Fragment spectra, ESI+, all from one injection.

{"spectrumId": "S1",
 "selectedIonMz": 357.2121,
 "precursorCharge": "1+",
 "peak_list": [[83.0494, 100, "C5H7O+"], [127.0755, 58, "C7H11O2+"], [89.0599, 25, "C4H9O2+"], [133.0861, 18, "C6H13O3+"], [87.0442, 14, "C4H7O2+"], [171.1019, 10, "C9H15O3+"], [109.0650, 8, "C7H9O+"], [101.0598, 8, "C5H9O2+"], [275.0925, 6], [339.1044, 5], [115.0755, 5, "C6H11O2+"], [247.0968, 5], [321.0960, 4], [81.0700, 4, "C6H9+"], [293.1032, 4], [339.1990, 4], [251.1493, 4], [311.1164, 4]]}
Annotation: C15H33O9+; most likely C15H32O9 as [M+H]+. No structure assigned. Likely class: Organooxygen compounds. RT = 3.2 min

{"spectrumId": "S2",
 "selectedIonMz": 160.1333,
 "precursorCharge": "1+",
 "peak_list": [[97.1013, 100, "C7H13+ (loss of CH5NO2)"], [125.0962, 68, "C8H13O+ (loss of H2O + NH3)"], [83.0857, 46, "C6H11+ (loss of C2H7NO2)"], [107.0856, 30, "C8H11+ (loss of 2 H2O + NH3)"], [79.0545, 20, "C6H7+ (loss of C2H11NO2)"], [142.1229, 17, "C8H16NO+ (loss of H2O)"], [81.0701, 10, "C6H9+ (loss of C2H9NO2)"], [143.1067, 8, "C8H15O2+ (loss of NH3)"], [86.0602, 8, "C4H8NO+ (loss of C4H10O)"], [100.1122, 8, "C6H14N+ (loss of C2H4O2)"], [100.0758, 4, "C5H10NO+ (loss of C3H8O)"], [160.1329, 4, "C8H18NO2+ (precursor)"], [83.0493, 3], [124.1123, 1], [101.0960, 1]]}
Annotation: Ion formula C8H18NO2+; adduct and structure open. RT = 3.3 min

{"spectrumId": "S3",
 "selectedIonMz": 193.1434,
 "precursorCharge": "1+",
 "peak_list": [[117.0910, 100, "C6H13O2+ (loss of C3H8O2)"], [107.9599, 54], [176.0706, 16], [151.9502, 13], [99.0804, 12, "C6H11O+ (loss of C3H10O3)"], [175.0876, 12], [169.9602, 12], [147.0808, 9], [119.0858, 9], [147.1169, 8], [151.0756, 7], [105.0701, 7, "C8H9+ (loss of CH12O4)"], [133.1015, 6], [129.0199, 6], [175.0749, 5], [148.0755, 5], [123.0808, 5, "C8H11O+ (loss of CH10O3)"], [93.0698, 4, "C7H9+"]]}
Annotation: C9H21O4+; most likely C9H20O4 as [M+H]+. No structure assigned. RT = 3.5 min

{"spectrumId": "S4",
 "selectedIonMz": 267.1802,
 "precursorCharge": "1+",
 "peak_list": [[89.0598, 100, "C4H9O2+"], [133.0860, 29, "C6H13O3+"], [249.1253, 27], [221.1299, 22], [103.0754, 22, "C5H11O2+"], [147.1016, 10, "C7H15O3+"], [250.1075, 8], [222.1123, 8], [204.1021, 6], [249.1632, 6], [161.0960, 5], [175.1115, 5], [231.1493, 5], [152.1070, 5], [203.1070, 4], [175.0753, 4], [107.0703, 4, "C4H11O3+"], [151.0967, 4, "C6H15O4+"]]}
Annotation: C12H27O6+; most likely C12H26O6 as [M+H]+. No structure assigned. Likely class: Organooxygen compounds. RT = 3.7 min

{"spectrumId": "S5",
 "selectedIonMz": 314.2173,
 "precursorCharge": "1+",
 "peak_list": [[103.0754, 100, "C5H11O2+"], [89.0598, 69, "C4H9O2+"], [297.1909, 49, "C13H29O7+ (loss of NH3)"], [133.0860, 43, "C6H13O3+"], [147.1017, 31, "C7H15O3+"], [296.1140, 15], [279.1232, 12], [177.1122, 11], [268.1178, 10], [297.1002, 10], [279.0872, 10], [297.1360, 9], [250.1068, 9], [261.1132, 9], [278.1050, 7], [251.0918, 7], [182.0814, 5], [233.0813, 5]]}
Annotation: C13H32NO7+; most likely C13H28O7 as [M+NH4]+. No structure assigned. RT = 3.8 min.
Structure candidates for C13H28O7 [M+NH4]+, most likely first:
hexaethylene glycol monomethyl ether, COCCOCCOCCOCCOCCOCCO: 46%
something else: 54%

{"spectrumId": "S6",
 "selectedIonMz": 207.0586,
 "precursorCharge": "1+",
 "peak_list": [[190.0321, 100, "C10H8NOS+ (loss of NH3)"], [137.0056, 29, "C7H5OS+ (loss of C3H6N2)"], [162.0372, 14, "C9H8NS+ (loss of CH3NO)"], [172.0215, 3], [109.0106, 3], [135.0263, 2], [163.0212, 1], [162.0011, 1]]}
Annotation: Ion formula C10H11N2OS+; adduct and structure open. RT = 3.8 min

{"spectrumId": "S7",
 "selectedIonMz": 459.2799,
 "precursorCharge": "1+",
 "peak_list": [[89.0598, 100, "C4H9O2+"], [133.0860, 53, "C6H13O3+"], [177.1122, 12, "C8H17O4+"], [87.0442, 7, "C4H7O2+"], [107.0703, 4], [131.0703, 2], [175.0962, 1], [406.1163, 1], [272.0923, 1]]}
Annotation: Ion formula C20H43O11+; adduct and structure open. Likely class: Organooxygen compounds. RT = 4.1 min

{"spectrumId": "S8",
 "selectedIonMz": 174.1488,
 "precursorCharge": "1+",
 "peak_list": [[139.1118, 100, "C9H15O+ (loss of H2O + NH3)"], [121.1012, 68, "C9H13+ (loss of 2 H2O + NH3)"], [97.1012, 54, "C7H13+ (loss of C2H7NO2)"], [93.0699, 36, "C7H9+ (loss of C2H11NO2)"], [81.0700, 36, "C6H9+ (loss of C3H11NO2)"], [97.0649, 26, "C6H9O+ (loss of C3H11NO)"], [156.1385, 25, "C9H18NO+ (loss of H2O)"], [111.1169, 21, "C8H15+ (loss of CH5NO2)"], [95.0855, 20, "C7H11+ (loss of C2H9NO2)"], [100.0757, 13, "C5H10NO+ (loss of C4H10O)"], [83.0493, 12, "C5H7O+ (loss of C4H13NO)"], [79.0544, 12, "C6H7+ (loss of C3H13NO2)"], [86.0601, 10, "C4H8NO+ (loss of C5H12O)"], [157.1225, 6, "C9H17O2+ (loss of NH3)"], [114.1276, 6, "C7H16N+ (loss of C2H4O2)"], [174.1495, 5, "C9H20NO2+ (precursor)"], [114.0914, 4], [151.0179, 3]]}
Annotation: Ion formula C9H20NO2+; adduct and structure open. Likely class: Fatty Acyls. RT = 4.2 min

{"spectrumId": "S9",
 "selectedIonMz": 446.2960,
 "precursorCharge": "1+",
 "peak_list": [[103.0754, 100, "C5H11O2+"], [89.0598, 82, "C4H9O2+"], [133.0860, 54, "C6H13O3+"], [147.1017, 42, "C7H15O3+"], [177.1125, 19, "C8H17O4+"], [429.2691, 16, "C19H41O10+ (loss of NH3)"], [411.1281, 9], [393.1589, 8], [365.1626, 7], [365.1189, 7], [411.1672, 7], [347.1507, 6], [87.0442, 5, "C4H7O2+"], [393.1165, 5], [375.1447, 5], [383.1347, 5], [347.1120, 5], [428.1774, 4]]}
Annotation: C19H44NO10+; most likely C19H40O10 as [M+NH4]+. No structure assigned. Likely class: Organooxygen compounds. RT = 4.5 min.
Structure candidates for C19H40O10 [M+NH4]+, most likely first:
nonaethylene glycol monomethyl ether, COCCOCCOCCOCCOCCOCCOCCOCCOCCO: 25%
something else: 75%

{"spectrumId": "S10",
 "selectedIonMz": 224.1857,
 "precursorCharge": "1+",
 "peak_list": [[131.1067, 100, "C7H15O2+ (loss of C3H11NO2)"], [207.1592, 40, "C10H23O4+ (loss of NH3)"], [117.0910, 28, "C6H13O2+"], [189.1486, 6, "C10H21O3+ (loss of H2O + NH3)"], [99.0805, 4, "C6H11O+"], [175.1329, 4], [113.9637, 3], [115.0753, 2], [159.9691, 2], [195.1619, 2], [141.9590, 2], [93.0700, 1], [101.0962, 1], [81.0699, 1]]}
Annotation: C10H26NO4+; most likely C10H22O4 as [M+NH4]+. No structure assigned. Likely class: Organooxygen compounds. RT = 4.6 min.
Structure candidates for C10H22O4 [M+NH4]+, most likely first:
COCC(C)OCC(C)OCC(C)O: 8%
3-[3-(3-methoxypropoxy)propoxy]propan-1-ol, COCCCOCCCOCCCO: 7%
1-[1-(2-methoxypropoxy)propan-2-yloxy]propan-2-ol, COC(C)COCC(C)OCC(C)O: 7%
1-[2-(2-methoxypropoxy)propoxy]propan-2-ol, COC(C)COC(C)COCC(C)O: 3%
something else: 75%

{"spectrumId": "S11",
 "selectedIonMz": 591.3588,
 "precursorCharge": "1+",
 "peak_list": [[89.0598, 100, "C4H9O2+ (piece *CCOCCO)"], [133.0860, 60, "C6H13O3+ (piece *CCOCCOCCO)"], [87.0442, 13, "C4H7O2+"], [177.1125, 13, "C8H17O4+ (piece *CCOCCOCCOCCO)"], [131.0709, 4, "C6H11O3+"], [107.0703, 3], [175.0958, 2, "C8H15O4+"], [221.1384, 1, "C10H21O5+ (piece *CCOCCOCCOCCOCCO)"], [117.0910, 1, "C6H13O2+"], [441.4486, 1], [203.1094, 1], [104.9986, 1]]}
Annotation: HO-PEG13-OH, C26H54O14, [M+H]+, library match (level 2). SMILES OCCOCCOCCOCCOCCOCCOCCOCCOCCOCCOCCOCCOCCO. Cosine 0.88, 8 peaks. RT = 4.7 min

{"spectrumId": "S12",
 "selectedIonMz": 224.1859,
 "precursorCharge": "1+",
 "peak_list": [[89.0598, 100, "C4H9O2+ (piece *CCOCCO)"], [207.1593, 38, "C10H23O4+ (loss of NH3)"], [151.0967, 37, "C6H15O4+ (piece *OCCOCCOCCO)"], [133.0861, 36], [101.0962, 17, "C6H13O+ (piece *CCOCCCC)"], [145.1225, 15, "C8H17O2+ (piece *CCOCCOCCCC)"], [83.0858, 6, "C6H11+"], [107.0705, 4, "C4H11O3+ (piece *OCCOCCO)"], [98.9842, 3], [113.9638, 3], [159.9690, 2], [141.9585, 2], [127.0161, 2], [119.1068, 1], [155.0468, 1], [183.0780, 1], [131.9745, 1]]}
Annotation: C10H22O4, seen as [M+NH4]+; assigned to Triethylene glycol monobutyl ether, CCCCOCCOCCOCCO. Likely class: Organooxygen compounds. RT = 5.4 min.
Structure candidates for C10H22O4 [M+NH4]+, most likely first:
Triethylene glycol monobutyl ether, CCCCOCCOCCOCCO: 96%
something else: 4%

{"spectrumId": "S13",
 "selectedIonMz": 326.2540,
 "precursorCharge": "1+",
 "peak_list": [[117.0911, 100, "C6H13O2+"], [309.2274, 37, "C15H33O6+ (loss of NH3)"], [175.1331, 32, "C9H19O3+"], [309.1339, 13], [291.1231, 10], [263.1276, 6], [193.1433, 6, "C9H21O4+"], [115.0754, 6, "C6H11O2+"], [95.0857, 6, "C7H11+"], [76.0396, 5], [99.0804, 5, "C6H11O+"], [233.1727, 4], [245.1176, 4], [251.2051, 4], [109.1015, 4], [309.1700, 4], [81.0702, 3], [273.1128, 3]]}
Annotation: C15H36NO6+; most likely C15H32O6 as [M+NH4]+. No structure assigned. Likely class: Organooxygen compounds. RT = 5.5 min

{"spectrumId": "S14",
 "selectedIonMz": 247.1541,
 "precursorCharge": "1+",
 "peak_list": [[113.0598, 100, "C6H9O2+"], [131.0704, 74, "C6H11O3+"], [170.1177, 19], [189.1127, 12, "C9H17O4+ (loss of C3H6O)"], [85.0285, 8, "C4H5O2+"], [202.1439, 6], [91.0391, 5, "C3H7O3+"], [171.1019, 3], [229.0970, 3], [135.0809, 2], [201.1271, 2], [189.0883, 2], [125.0962, 2], [203.1278, 2], [229.1224, 2], [247.1528, 2, "C12H23O5+ (precursor)"], [107.0855, 1], [159.1174, 1]]}
Annotation: Ion formula C12H23O5+; adduct and structure open. RT = 5.6 min

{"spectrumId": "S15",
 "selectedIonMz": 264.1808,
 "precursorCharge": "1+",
 "peak_list": [[113.0598, 100, "C6H9O2+"], [131.0704, 51, "C6H11O3+"], [247.1543, 22, "C12H23O5+ (loss of NH3)"], [189.1123, 19, "C9H17O4+ (loss of C3H9NO)"], [171.1021, 3], [246.1847, 2], [85.0286, 2], [117.0910, 1], [246.1136, 1], [91.0391, 1]]}
Annotation: C12H26NO5+; most likely C12H22O5 as [M+NH4]+. No structure assigned. RT = 5.8 min

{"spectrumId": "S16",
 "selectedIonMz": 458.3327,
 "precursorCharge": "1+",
 "peak_list": [[133.0859, 100, "C6H13O3+"], [115.0756, 69, "C6H11O2+"], [173.1176, 54, "C9H17O3+"], [75.0444, 51, "C3H7O2+"], [89.0598, 47, "C4H9O2+"], [191.1275, 46, "C9H19O4+"], [117.0911, 43, "C6H13O2+"], [103.0754, 42, "C5H11O2+"], [441.3061, 40, "C21H45O9+ (loss of NH3)"], [113.0598, 29, "C6H9O2+"], [249.1706, 27, "C12H25O5+"], [147.1019, 27, "C7H15O3+"], [423.1620, 25], [417.1457, 23], [99.0807, 23, "C6H11O+"], [97.0650, 23, "C6H9O+"], [405.1532, 21], [377.1595, 19]]}
Annotation: C21H48NO9+; most likely C21H44O9 as [M+NH4]+. No structure assigned. RT = 5.9 min

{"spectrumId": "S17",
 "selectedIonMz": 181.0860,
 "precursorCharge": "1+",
 "peak_list": [[105.0336, 100, "C7H5O+ (loss of C3H8O2)"], [123.0441, 84, "C7H7O2+ (loss of C3H6O)"], [79.0545, 38, "C6H7+"], [95.0492, 6, "C6H7O+ (loss of C4H6O2)"], [163.0753, 2]]}
Annotation: C10H13O3+; most likely C10H12O3 as [M+H]+. No structure assigned. Likely class: Benzene and substituted derivatives. RT = 6.3 min.
Structure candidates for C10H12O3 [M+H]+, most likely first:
2-hydroxypropyl benzoate, CC(O)COC(=O)c1ccccc1: 28%
1-hydroxypropan-2-yl benzoate, CC(CO)OC(=O)c1ccccc1: 16%
3-hydroxypropyl benzoate, O=C(OCCCO)c1ccccc1: 5%
something else: 51%

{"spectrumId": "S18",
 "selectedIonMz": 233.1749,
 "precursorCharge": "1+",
 "peak_list": [[115.0755, 100, "C6H11O2+"], [81.0700, 90, "C6H9+"], [99.0805, 89, "C6H11O+"], [157.1225, 73, "C9H17O2+ (loss of C3H8O2)"], [173.0959, 52], [187.1117, 48], [97.0649, 43, "C6H9O+"], [215.1068, 36], [149.0601, 33], [205.1228, 33], [145.1014, 30, "C11H13+ (loss of CH12O4)"], [117.0910, 28, "C6H13O2+"], [173.1329, 26], [79.0544, 25, "C6H7+"], [187.1486, 23], [109.0262, 22], [109.1014, 22, "C8H13+"], [215.0699, 21]]}
Annotation: Ion formula C12H25O4+; adduct and structure open. RT = 6.3 min

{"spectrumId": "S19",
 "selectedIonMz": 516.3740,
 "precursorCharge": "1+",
 "peak_list": [[133.0860, 100, "C6H13O3+"], [115.0755, 64, "C6H11O2+"], [75.0444, 58, "C3H7O2+"], [173.1174, 50, "C9H17O3+"], [191.1277, 46, "C9H19O4+"], [117.0911, 44, "C6H13O2+"], [113.0596, 37, "C6H9O2+"], [97.0648, 32, "C6H9O+"], [99.0807, 27, "C6H11O+"], [249.1702, 24, "C12H25O5+"], [499.3492, 18, "C24H51O10+ (loss of NH3)"], [307.2109, 18], [103.0753, 14, "C5H11O2+"], [89.0598, 13, "C4H9O2+"], [101.0596, 9, "C5H9O2+"], [91.8685, 8], [91.0392, 8, "C3H7O3+"], [105.0701, 8, "C8H9+"]]}
Annotation: C24H54NO10+; most likely C24H50O10 as [M+NH4]+. No structure assigned. RT = 6.5 min

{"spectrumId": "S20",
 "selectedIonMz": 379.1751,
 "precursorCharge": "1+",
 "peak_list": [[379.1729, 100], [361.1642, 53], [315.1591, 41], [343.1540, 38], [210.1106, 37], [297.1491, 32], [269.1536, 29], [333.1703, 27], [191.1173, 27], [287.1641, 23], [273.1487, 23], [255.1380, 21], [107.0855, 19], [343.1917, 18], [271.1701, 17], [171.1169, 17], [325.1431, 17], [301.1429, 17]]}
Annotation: No annotation. RT = 6.5 min

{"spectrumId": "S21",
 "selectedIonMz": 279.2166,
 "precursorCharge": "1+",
 "peak_list": [[87.0805, 100, "C5H11O+"], [145.1223, 60, "C8H17O2+"], [219.0571, 58], [261.1491, 20], [85.0649, 13, "C5H9O+"], [219.1379, 11], [149.0237, 10], [117.0910, 10, "C6H13O2+"], [233.1543, 9], [261.1126, 9], [215.1436, 8], [201.1275, 8], [159.1169, 8], [173.1328, 8], [145.1014, 8, "C11H13+"], [203.1643, 7, "C11H23O3+ (loss of C3H8O2)"], [233.1172, 7], [109.0647, 7, "C7H9O+"]]}
Annotation: C14H31O5+; most likely C14H30O5 as [M+H]+. No structure assigned. Likely class: Organooxygen compounds. RT = 6.7 min.
Structure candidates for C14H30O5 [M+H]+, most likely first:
CCOCC(C)OCC(C)OCC(C)OCC(C)O: 37%
2-[2-[2-(2-ethoxypropoxy)propoxy]propoxy]propan-1-ol, CCOC(C)COC(C)COC(C)COC(C)CO: 11%
something else: 52%

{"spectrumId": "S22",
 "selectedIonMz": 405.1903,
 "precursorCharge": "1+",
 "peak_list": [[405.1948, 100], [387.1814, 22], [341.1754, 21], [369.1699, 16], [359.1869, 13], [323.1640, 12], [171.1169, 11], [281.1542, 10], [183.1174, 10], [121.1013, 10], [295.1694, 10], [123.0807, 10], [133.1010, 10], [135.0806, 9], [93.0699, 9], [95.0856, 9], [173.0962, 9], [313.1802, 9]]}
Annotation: No annotation. RT = 7.1 min

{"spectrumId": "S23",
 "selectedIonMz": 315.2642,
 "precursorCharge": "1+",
 "peak_list": [[212.2010, 100, "C13H26NO+"], [259.1443, 24], [300.1832, 17], [242.1780, 14], [227.1553, 9], [200.1311, 6], [241.1705, 5], [155.1429, 4, "C10H19O+"], [244.1203, 3], [213.1391, 2], [269.1539, 2], [297.1503, 2], [297.1832, 2], [209.1331, 2], [255.1376, 2], [95.0856, 1], [81.0700, 1], [251.1424, 1]]}
Annotation: Ion formula C17H35N2O3+; adduct and structure open. RT = 7.2 min.
Structure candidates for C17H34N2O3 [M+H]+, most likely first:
2-[3-(decanoylamino)propyl-dimethylazaniumyl]acetate, CCCCCCCCCC(=O)NCCC[N+](C)(C)CC(=O)[O-]: 49%
something else: 51%

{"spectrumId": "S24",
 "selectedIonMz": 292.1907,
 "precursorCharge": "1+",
 "peak_list": [[292.1910, 100, "C17H26NO3+ (precursor)"], [274.1804, 45, "C17H24NO2+ (loss of H2O)"], [274.2157, 7], [218.1183, 4, "C13H16NO2+ (loss of C4H10O)"], [246.1859, 4, "C16H24NO+ (loss of CH2O2)"], [162.0549, 3, "C9H8NO2+"], [189.1142, 3], [174.0919, 2, "C11H12NO+"], [275.1278, 2], [274.1509, 2], [246.2220, 2], [221.1048, 1], [275.1650, 1], [229.1230, 1], [257.1167, 1], [159.1165, 1], [81.0705, 1], [249.0883, 1]]}
Annotation: Ion formula C17H26NO3+; adduct and structure open. RT = 7.2 min.
Structure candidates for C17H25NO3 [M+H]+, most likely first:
CCCCCC(O)C=CCNC(C(=O)O)c1ccccc1: 17%
CCCCCC=CCCCNc1c(O)cccc1C(=O)O: 6%
something else: 77%

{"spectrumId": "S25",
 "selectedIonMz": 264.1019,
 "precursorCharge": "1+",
 "peak_list": [[232.0759, 100, "C16H10NO+ (loss of CH4O)"], [219.1745, 14], [264.1015, 12, "C17H14NO2+ (precursor)"], [246.1849, 2], [223.1321, 1], [113.0603, 1]]}
Annotation: C17H14NO2+; most likely C17H13NO2 as [M+H]+. No structure assigned. RT = 7.3 min.
Structure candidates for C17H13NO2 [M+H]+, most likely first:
methyl 2-cyano-3,3-diphenylprop-2-enoate, COC(=O)C(C#N)=C(c1ccccc1)c1ccccc1: 21%
something else: 79%

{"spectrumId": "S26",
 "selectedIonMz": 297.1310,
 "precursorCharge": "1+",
 "peak_list": [[297.1306, 100, "C13H22NaO6+ (precursor)"], [95.0856, 74, "C7H11+"], [237.1097, 38, "C11H18NaO4+ (loss of C2H4O2)"], [232.9284, 33], [250.9391, 28], [215.1279, 8, "C11H19O4+ (loss of C2H3NaO2)"], [204.9333, 8], [155.1064, 8, "C9H15O2+"], [176.9387, 7], [84.9597, 6], [145.1013, 5, "C11H13+"], [119.0856, 5, "C9H11+"], [255.9439, 4], [214.9175, 4], [280.1610, 4], [107.0854, 4, "C8H11+"], [93.0700, 4, "C7H9+"], [81.0701, 3, "C6H9+"]]}
Annotation: C13H22NaO6+; most likely C13H22O6 as [M+Na]+. No structure assigned. RT = 8.0 min.
Structure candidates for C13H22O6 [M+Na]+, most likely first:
2,2-bis(acetyloxymethyl)pentyl acetate, CCCC(COC(C)=O)(COC(C)=O)COC(C)=O: 14%
4,7-diacetyloxyheptyl acetate, CC(=O)OCCCC(CCCOC(C)=O)OC(C)=O: 6%
(3,5-diacetyloxy-2,4-dimethylpentyl) acetate, CC(=O)OCC(C)C(OC(C)=O)C(C)COC(C)=O: 6%
CCCCC(OC(C)=O)C(COC(C)=O)OC(C)=O (in silico): 6%
something else: 68%

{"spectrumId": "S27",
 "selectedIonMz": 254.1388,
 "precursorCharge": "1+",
 "peak_list": [[115.0754, 100, "C6H11O2+"], [163.0755, 29, "C10H11O2+ (loss of C3H9NO2)"], [97.0649, 27, "C6H9O+"], [105.0336, 21, "C7H5O+"], [116.0343, 5], [198.1125, 4], [87.0806, 3], [75.0443, 3], [109.1012, 2], [100.1121, 2], [83.0857, 2], [237.1123, 2], [79.0544, 1], [172.0968, 1]]}
Annotation: Ion formula C13H20NO4+; adduct and structure open. Likely class: Benzene and substituted derivatives. RT = 8.0 min

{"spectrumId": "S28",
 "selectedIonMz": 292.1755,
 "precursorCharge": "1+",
 "peak_list": [[95.0855, 100, "C7H11+"], [215.1280, 16, "C11H19O4+ (loss of C2H7NO2)"], [155.1066, 10, "C9H15O2+"], [93.0699, 2], [219.1744, 1], [113.0960, 1], [113.0594, 1], [274.1813, 1]]}
Annotation: Ion formula C13H26NO6+; adduct and structure open. Likely class: Carboxylic acids and derivatives. RT = 8.0 min

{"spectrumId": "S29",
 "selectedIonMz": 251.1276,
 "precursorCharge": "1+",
 "peak_list": [[149.0598, 100, "C9H9O2+"], [205.1224, 95, "C13H17O2+ (loss of CH2O2)"], [233.1173, 87, "C14H17O3+ (loss of H2O)"], [251.1255, 17, "C14H19O4+ (precursor)"], [121.0284, 15, "C7H5O2+"], [177.0910, 4, "C11H13O2+ (loss of C3H6O2)"], [233.1546, 3], [123.0806, 2], [101.0595, 1], [187.1483, 1], [111.0442, 1], [147.1168, 1], [215.1434, 1], [129.0544, 1], [95.0858, 1]]}
Annotation: C14H19O4+; most likely C14H18O4 as [M+H]+. No structure assigned. RT = 8.0 min.
Structure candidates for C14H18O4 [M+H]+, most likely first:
5-(4-ethoxyphenyl)-3-methyl-5-oxopentanoic acid, CCOc1ccc(C(=O)CC(C)CC(=O)O)cc1: 22%
6-(4-ethoxyphenyl)-6-oxohexanoic acid, CCOc1ccc(C(=O)CCCCC(=O)O)cc1: 17%
something else: 61%

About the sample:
Source given for the study: environmental samples
Mass spectrometer: Q Exactive
Study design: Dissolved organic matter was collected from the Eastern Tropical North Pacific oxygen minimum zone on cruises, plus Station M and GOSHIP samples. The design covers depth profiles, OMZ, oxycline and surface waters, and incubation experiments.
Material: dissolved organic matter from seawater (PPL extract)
Extract: solid phase extraction (PPL), methanol
Method: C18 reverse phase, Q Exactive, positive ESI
Project: Lab ETNP 2017 and 2018
Keywords: DOM, marine metabolomes
Repository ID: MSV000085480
